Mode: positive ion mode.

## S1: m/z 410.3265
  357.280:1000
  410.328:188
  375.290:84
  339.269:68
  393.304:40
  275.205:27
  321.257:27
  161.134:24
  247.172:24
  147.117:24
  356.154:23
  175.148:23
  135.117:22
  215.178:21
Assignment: ChenoDeoxyCholic acid, CC(CCC(=O)O)C1CCC2C3C(O)CC4CC(O)CCC4(C)C3CCC12C or a close isomer (C24H40O4, [M+NH4]+). Class: Steroids and steroid derivatives. Estimated probability 0.96. Retention 0.6 min.
Possible structures for C24H40O4 [M+NH4]+ (probability): Deoxycholic acid, CC(CCC(=O)O)C1CCC2C3CCC4CC(O)CCC4(C)C3CC(O)C12C, p=30% | ChenoDeoxyCholic acid, CC(CCC(=O)O)C1CCC2C3C(O)CC4CC(O)CCC4(C)C3CCC12C, p=11% | Hyodeoxycholic acid, CC(CCC(=O)O)C1CCC2C3CC(O)C4CC(O)CCC4(C)C3CCC12C, p=9% | 11beta,12beta-Dihydroxy-5beta-cholan-24-oic Acid, CC(CCC(=O)O)C1CCC2C3CCC4CCCCC4(C)C3C(O)C(O)C12C, p=5% | CC(CCC(=O)O)C1CCC2C3CCC4CC(O)CCC4(C)C3C(O)CC12C, p=5% | none of these, p=40%

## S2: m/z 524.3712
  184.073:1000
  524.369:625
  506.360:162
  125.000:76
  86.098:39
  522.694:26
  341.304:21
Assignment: Lipid LPC 18:0 (C26H54NO7P, [M+H]+), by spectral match. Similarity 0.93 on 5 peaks. Retention 2.2 min.

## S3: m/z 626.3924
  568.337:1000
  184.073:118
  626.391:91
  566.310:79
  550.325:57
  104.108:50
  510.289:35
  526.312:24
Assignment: No annotation. Retention 1.3 min.

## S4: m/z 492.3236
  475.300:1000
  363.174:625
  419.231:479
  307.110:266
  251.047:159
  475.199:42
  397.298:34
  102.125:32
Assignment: Fragments: 475.300 C28H44O4P+, 363.174 C20H28O4P+. Likely formula C28H43O4P ([M+NH4]+, ion C28H47NO4P+). Class: Organic phosphoric acids and derivatives. Estimated probability 0.94. Retention 3.3 min.
Possible structures for C28H43O4P [M+NH4]+ (probability): bis(2,4-ditert-butylphenyl) hydrogen phosphate, CC(C)(C)c1ccc(OP(=O)(O)Oc2ccc(C(C)(C)C)cc2C(C)(C)C)c(C(C)(C)C)c1, p=62% | none of these, p=38%

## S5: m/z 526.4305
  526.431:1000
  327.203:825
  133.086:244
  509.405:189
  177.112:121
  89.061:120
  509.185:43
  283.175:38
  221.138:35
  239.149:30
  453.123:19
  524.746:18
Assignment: Likely formula C27H56O8 ([M+NH4]+, ion C27H60NO8+). Class: Organooxygen compounds. Estimated probability 0.92. Retention 2.0 min.

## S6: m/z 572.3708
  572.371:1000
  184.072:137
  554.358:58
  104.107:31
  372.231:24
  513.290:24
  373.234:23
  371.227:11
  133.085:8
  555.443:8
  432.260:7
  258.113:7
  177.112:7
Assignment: lysophosphatidylcholine; LPC 22:4; C30H54NO7P; [M+H]+. Retention 1.9 min.

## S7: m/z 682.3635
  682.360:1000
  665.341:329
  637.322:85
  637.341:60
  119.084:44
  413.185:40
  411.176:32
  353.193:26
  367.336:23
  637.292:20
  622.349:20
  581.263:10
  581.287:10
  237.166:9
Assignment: Best formula C30H53N5O11 as [M+Na]+; not identified further. Retention 3.5 min.

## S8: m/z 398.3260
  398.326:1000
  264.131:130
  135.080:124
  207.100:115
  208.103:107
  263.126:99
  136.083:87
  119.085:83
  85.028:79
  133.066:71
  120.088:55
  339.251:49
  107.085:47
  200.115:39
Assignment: Lipid: CAR 16:1 (C23H43NO4, [M+H]+). Double-bond position and branching are not determined. Retention 1.1 min.

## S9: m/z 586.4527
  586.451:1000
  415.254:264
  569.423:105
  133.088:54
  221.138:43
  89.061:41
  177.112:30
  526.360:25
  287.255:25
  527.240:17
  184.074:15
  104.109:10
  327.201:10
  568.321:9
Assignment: The ion is C29H64NO10+. Class: Organooxygen compounds. Estimated probability 0.99. Retention 1.3 min.

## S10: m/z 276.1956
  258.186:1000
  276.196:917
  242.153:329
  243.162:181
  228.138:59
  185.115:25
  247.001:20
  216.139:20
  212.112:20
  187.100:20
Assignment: Peaks explained: 258.186 C17H24NO+, 242.153 C16H20NO+, 228.138 C15H18NO+. Likely formula C17H25NO2 ([M+H]+, ion C17H26NO2+). Estimated probability 0.92. Retention 1.2 min.

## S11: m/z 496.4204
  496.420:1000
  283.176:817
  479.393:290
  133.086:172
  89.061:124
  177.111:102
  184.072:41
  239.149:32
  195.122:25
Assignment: Likely formula C26H54O7 ([M+NH4]+, ion C26H58NO7+). Class: Organooxygen compounds. Estimated probability 0.99. Retention 2.5 min.
Possible structures for C26H54O7 [M+NH4]+ (probability): 3,6,9,12,15,18-Hexaoxadotriacontan-1-ol, CCCCCCCCCCCCCCOCCOCCOCCOCCOCCOCCO, p=30% | CCCCCCCCCCCCC(C)OCCOCCOCCOCCOCCOCCO (in silico), p=7% | none of these, p=63%

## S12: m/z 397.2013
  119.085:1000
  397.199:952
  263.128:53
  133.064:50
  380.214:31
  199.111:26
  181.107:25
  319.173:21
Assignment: The ion is C24H29O5+. Estimated probability 0.96. Retention 0.7 min.
Possible structures for C24H30O6 [M+H-H2O]+ (probability): Dimethyldibenzylidene sorbitol, Cc1ccc(C2OC3COC(c4ccc(C)c(C)c4)OC3C(C(O)CO)O2)cc1C, p=21% | Cc1ccc(C)c(C2OC3COC(c4cc(C)ccc4C)OC3C(C(O)CO)O2)c1, p=7% | none of these, p=72%

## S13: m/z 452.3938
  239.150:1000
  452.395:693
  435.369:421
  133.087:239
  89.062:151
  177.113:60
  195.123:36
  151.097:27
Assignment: Likely formula C24H50O6 ([M+NH4]+, ion C24H54NO6+). Class: Organooxygen compounds. Estimated probability 0.98. Retention 2.6 min.
Possible structures for C24H50O6 [M+NH4]+ (probability): CCCCCCCCCCCCCCOCCOCCOCCOCCOCCO, p=43% | CCCCCCCCCCCCC(C)OCCOCCOCCOCCOCCO (in silico), p=5% | none of these, p=52%

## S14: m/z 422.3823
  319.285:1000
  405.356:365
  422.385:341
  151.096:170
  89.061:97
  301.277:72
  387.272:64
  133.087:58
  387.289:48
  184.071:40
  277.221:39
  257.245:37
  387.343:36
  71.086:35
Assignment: Likely formula C23H48O5 ([M+NH4]+, ion C23H52NO5+). Estimated probability 0.96. Retention 2.9 min.

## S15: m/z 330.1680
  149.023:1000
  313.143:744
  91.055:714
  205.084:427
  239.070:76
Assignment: Fragment formulas: 313.143 C19H21O4+, 149.023 C8H5O3+. Benzyl butyl phthalate, CCCCOC(=O)c1ccccc1C(=O)OCc1ccccc1 or a close isomer (C19H20O4, [M+NH4]+). Class: Benzene and substituted derivatives. Estimated probability 0.99. Retention 1.1 min.
Possible structures for C19H20O4 [M+NH4]+ (probability): Benzyl butyl phthalate, CCCCOC(=O)c1ccccc1C(=O)OCc1ccccc1, p=99% | none of these, p=1%

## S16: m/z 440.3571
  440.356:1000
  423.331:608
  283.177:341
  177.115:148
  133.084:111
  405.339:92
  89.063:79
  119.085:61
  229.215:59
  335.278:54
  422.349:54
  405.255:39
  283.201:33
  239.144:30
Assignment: Peaks explained: 423.331 C22H47O7+, 283.177 C12H27O7+. The ion is C22H50NO7+. Class: Organooxygen compounds. Estimated probability 0.99. Retention 1.2 min.

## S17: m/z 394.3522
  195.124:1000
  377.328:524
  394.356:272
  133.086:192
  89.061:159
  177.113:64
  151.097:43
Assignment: Fragments: 377.328 C21H45O5+, 195.124 C8H19O5+, 151.097 C6H15O4+. Likely formula C21H44O5 ([M+NH4]+, ion C21H48NO5+). Class: Organooxygen compounds. Estimated probability 0.95. Retention 2.2 min.
Possible structures for C21H44O5 [M+NH4]+ (probability): 2-[2-[2-(2-tridecoxyethoxy)ethoxy]ethoxy]ethanol, CCCCCCCCCCCCCOCCOCCOCCOCCO, p=26% | 2-[2-[2-[2-(11-methyldodecoxy)ethoxy]ethoxy]ethoxy]ethanol, CC(C)CCCCCCCCCCOCCOCCOCCOCCO, p=3% | none of these, p=71%

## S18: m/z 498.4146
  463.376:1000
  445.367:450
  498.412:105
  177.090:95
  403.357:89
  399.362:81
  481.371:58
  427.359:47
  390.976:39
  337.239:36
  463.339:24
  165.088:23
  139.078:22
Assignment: Likely formula C29H52O5 ([M+NH4]+, ion C29H56NO5+). Estimated probability 0.98. Retention 3.6 min.

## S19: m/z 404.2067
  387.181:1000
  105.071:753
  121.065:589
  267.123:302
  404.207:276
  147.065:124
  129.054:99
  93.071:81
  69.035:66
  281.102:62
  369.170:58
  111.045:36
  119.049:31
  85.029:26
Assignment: Likely formula C22H26O6 ([M+NH4]+, ion C22H30NO6+). Estimated probability 0.99. Retention 0.5 min.
Possible structures for C22H26O6 [M+NH4]+ (probability): Cc1ccc(C2OC3COC(c4ccc(C)cc4)OC3C(C(O)CO)O2)cc1, p=47% | Cc1cccc(C2OC3COC(c4cccc(C)c4)OC3C(C(O)CO)O2)c1, p=6% | Cc1ccccc1C1OC2COC(c3ccccc3C)OC2C(C(O)CO)O1, p=5% | Cc1ccc(C2OCC(C3OC(c4ccc(C)cc4)OC3C(O)CO)O2)cc1, p=4% | none of these, p=38%

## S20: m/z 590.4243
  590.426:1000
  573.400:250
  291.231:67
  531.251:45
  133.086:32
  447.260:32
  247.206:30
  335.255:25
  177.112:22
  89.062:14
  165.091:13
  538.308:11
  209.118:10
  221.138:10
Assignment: Likely formula C31H56O9 ([M+NH4]+, ion C31H60NO9+). Class: Phenol ethers. Estimated probability 0.93. Retention 1.5 min.
Possible structures for C31H56O9 [M+NH4]+ (probability): CCCCCCCCCc1ccc(OCCOCCOCCOCCOCCOCCOCCOCCO)cc1, p=43% | CCCCCCC(C)(C)c1ccc(OCCOCCOCCOCCOCCOCCOCCOCCO)cc1, p=11% | CCCCC(CCCC)c1ccc(OCCOCCOCCOCCOCCOCCOCCOCCO)cc1, p=4% | CCC(C)CCC(CC)c1ccc(OCCOCCOCCOCCOCCOCCOCCOCCO)cc1, p=4% | none of these, p=38%

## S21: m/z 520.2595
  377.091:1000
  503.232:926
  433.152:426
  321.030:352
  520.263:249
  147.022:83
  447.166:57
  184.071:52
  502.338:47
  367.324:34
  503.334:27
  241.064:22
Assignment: Assigned ions: 503.232 C28H36KN2O4+, 433.152 C23H26KN2O4+, 377.091 C19H18KN2O4+. C28H39KN3O4+ fits the precursor and fragments; [M+K]+ of C28H39N3O4. Structure not assigned. Retention 2.6 min.

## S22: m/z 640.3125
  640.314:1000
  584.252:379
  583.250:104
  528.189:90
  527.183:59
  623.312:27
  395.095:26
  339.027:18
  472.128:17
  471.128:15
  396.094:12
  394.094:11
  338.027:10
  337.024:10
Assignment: Formula only (level 4): ion C34H39FN9O3+; adduct uncertain. Retention 2.7 min.

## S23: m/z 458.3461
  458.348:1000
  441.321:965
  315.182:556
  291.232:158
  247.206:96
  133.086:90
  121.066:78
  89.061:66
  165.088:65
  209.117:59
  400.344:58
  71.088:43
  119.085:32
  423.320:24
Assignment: Fragment formulas: 441.321 C25H45O6+, 315.182 C16H27O6+, 247.206 C17H27O+. Likely formula C25H44O6 ([M+NH4]+, ion C25H48NO6+). Class: Benzene and substituted derivatives. Estimated probability 0.99. Retention 1.5 min.
Possible structures for C25H44O6 [M+NH4]+ (probability): CCCCCCC(C)(C)c1ccc(OCCOCCOCCOCCOCCO)cc1, p=50% | CCCCCCCCCc1ccc(OCCOCCOCCOCCOCCO)cc1, p=6% | CCC(C)CCC(CC)c1ccc(OCCOCCOCCOCCOCCO)cc1, p=4% | CCCCCC(C)(CC)c1ccc(OCCOCCOCCOCCOCCO)cc1, p=4% | none of these, p=36%

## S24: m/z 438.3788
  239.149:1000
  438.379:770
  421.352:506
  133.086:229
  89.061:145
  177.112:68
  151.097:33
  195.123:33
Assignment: Likely formula C23H48O6 ([M+NH4]+, ion C23H52NO6+). Estimated probability 0.98. Retention 2.2 min.
Possible structures for C23H48O6 [M+NH4]+ (probability): 2-[2-[2-[2-(2-tridecoxyethoxy)ethoxy]ethoxy]ethoxy]ethanol, CCCCCCCCCCCCCOCCOCCOCCOCCOCCO, p=20% | CCCCCCCCCCCC(C)OCCOCCOCCOCCOCCO (in silico), p=8% | CC(C)CC(C)CCCC(C)CCOCCOCCOCCOCCOCCO, p=3% | none of these, p=69%

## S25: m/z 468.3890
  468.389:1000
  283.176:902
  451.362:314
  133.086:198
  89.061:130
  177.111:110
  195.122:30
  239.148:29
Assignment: Likely formula C24H50O7 ([M+NH4]+, ion C24H54NO7+). Class: Organooxygen compounds. Estimated probability 0.98. Retention 1.7 min.
Possible structures for C24H50O7 [M+NH4]+ (probability): Hexaethylene glycol monododecyl ether, CCCCCCCCCCCCOCCOCCOCCOCCOCCOCCO, p=45% | CCCCCCCCCCC(C)OCCOCCOCCOCCOCCOCCO (in silico), p=4% | CCCCCCCC(CCCC)OCCOCCOCCOCCOCCOCCO, p=3% | none of these, p=48%

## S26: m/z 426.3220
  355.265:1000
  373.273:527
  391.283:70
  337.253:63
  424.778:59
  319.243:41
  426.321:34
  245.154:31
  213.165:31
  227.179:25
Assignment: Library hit: cholic acid; C24H40O5; [M+NH4]+; CC(CCC(=O)O)C1CCC2C3C(O)CC4CC(O)CCC4(C)C3CC(O)C12C. (Lipids and lipid-like molecules / Steroids and steroid derivatives). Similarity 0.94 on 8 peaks. Retention 0.5 min.

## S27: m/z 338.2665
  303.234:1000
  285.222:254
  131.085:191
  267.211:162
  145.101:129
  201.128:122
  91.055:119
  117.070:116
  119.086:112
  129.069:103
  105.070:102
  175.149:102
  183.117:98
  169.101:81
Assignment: The ion is C20H36NO3+. Estimated probability 0.94. Retention 0.8 min.

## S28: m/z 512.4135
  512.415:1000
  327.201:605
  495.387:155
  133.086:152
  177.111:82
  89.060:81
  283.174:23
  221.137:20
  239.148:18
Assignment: Assigned ions: 495.387 C26H55O8+, 327.201 C14H31O8+, 133.086 C6H13O3+. Likely formula C26H54O8 ([M+NH4]+, ion C26H58NO8+). Class: Organooxygen compounds. Estimated probability 0.97. Retention 1.7 min.
Possible structures for C26H54O8 [M+NH4]+ (probability): Dodecylheptaglycol, CCCCCCCCCCCCOCCOCCOCCOCCOCCOCCOCCO, p=18% | CCCCCCCCCCC(C)OCCOCCOCCOCCOCCOCCOCCO (in silico), p=7% | CCCCCCCC(CCCC)OCCOCCOCCOCCOCCOCCOCCO, p=6% | none of these, p=69%

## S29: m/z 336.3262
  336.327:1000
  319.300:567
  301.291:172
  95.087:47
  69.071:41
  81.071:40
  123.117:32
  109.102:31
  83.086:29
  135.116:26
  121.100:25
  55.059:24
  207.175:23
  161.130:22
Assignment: The ion is C22H42NO+. Estimated probability 0.99. Retention 3.8 min.

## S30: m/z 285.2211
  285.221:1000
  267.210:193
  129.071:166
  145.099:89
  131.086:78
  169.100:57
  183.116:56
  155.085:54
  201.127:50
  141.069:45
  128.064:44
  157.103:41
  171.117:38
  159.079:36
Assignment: The ion is C20H29O+. Estimated probability 1.00. Retention 0.8 min.

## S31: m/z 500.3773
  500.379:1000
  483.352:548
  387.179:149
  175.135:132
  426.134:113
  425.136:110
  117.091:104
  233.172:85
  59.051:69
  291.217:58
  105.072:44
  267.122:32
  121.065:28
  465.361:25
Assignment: Main product ions: 483.352 C24H51O9+, 121.065 C8H9O+, 117.091 C6H13O2+. The ion is C24H54NO9+. Class: Organooxygen compounds. Estimated probability 0.97. Retention 0.6 min.

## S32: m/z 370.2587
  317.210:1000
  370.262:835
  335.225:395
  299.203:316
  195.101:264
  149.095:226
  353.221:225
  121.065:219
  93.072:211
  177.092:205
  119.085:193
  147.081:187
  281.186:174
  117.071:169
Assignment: Likely formula C20H32O5 ([M+NH4]+, ion C20H36NO5+). Estimated probability 0.92. Retention 0.5 min.
Possible structures for C20H32O5 [M+NH4]+ (probability): Thromboxane A2, CCCCCC(O)C=CC1OC2CC(O2)C1CC=CCCCC(=O)O, p=47% | levuglandin E2, CCCCCC(O)C=CC(C=O)C(CC=CCCCC(=O)O)C(C)=O, p=6% | CCCCCC=CCC(O)C=CC1C(=O)CC(O)C1CCCC(=O)O, p=5% | none of these, p=42%

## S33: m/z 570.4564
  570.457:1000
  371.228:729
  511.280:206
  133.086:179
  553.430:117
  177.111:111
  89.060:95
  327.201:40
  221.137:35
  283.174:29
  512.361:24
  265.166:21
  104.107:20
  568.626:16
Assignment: Likely formula C29H60O9 ([M+NH4]+, ion C29H64NO9+). Estimated probability 0.96. Retention 1.9 min.
Possible structures for C29H60O9 [M+NH4]+ (probability): CCCCCCCCCCCC(C)OCCOCCOCCOCCOCCOCCOCCOCCO, p=23% | CCCCCCCCCCCCCOCCOCCOCCOCCOCCOCCOCCOCCO, p=6% | CCCCCCC(CCCCCC)OCCOCCOCCOCCOCCOCCOCCOCCO (in silico), p=3% | none of these, p=68%

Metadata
Sample origin: Rattus norvegicus
Study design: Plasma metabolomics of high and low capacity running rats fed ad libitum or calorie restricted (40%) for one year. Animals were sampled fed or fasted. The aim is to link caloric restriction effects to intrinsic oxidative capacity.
Sample metadata: method: reversed phase LC-QTOF; genotype: low capacity runner; material: plasma; feeding state: Fast; treatment: caloric restriction 40%; time: 52 weeks of diet
Study: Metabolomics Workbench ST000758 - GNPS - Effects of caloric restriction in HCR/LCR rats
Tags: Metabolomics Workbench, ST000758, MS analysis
